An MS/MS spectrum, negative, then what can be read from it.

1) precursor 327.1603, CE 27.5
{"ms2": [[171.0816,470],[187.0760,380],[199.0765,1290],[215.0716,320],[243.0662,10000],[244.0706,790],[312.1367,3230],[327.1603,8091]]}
Ion C20H23O4-, likely [M-H]- of C20H24O4; structure open. Likely class: Prenol lipids. Confidence 0.99.
Peak formulas, by exact mass: m/z 171.0816 C12H11O- (C8H12O3 lost) | m/z 199.0765 C13H11O2- (C7H12O2 lost) | m/z 243.0662 C14H11O4- (C6H12 lost) | m/z 312.1367 C19H20O4-• | m/z 327.1603 precursor

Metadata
Species named by the depositors: Clematis chinensis
MS platform: Q Exactive
Study: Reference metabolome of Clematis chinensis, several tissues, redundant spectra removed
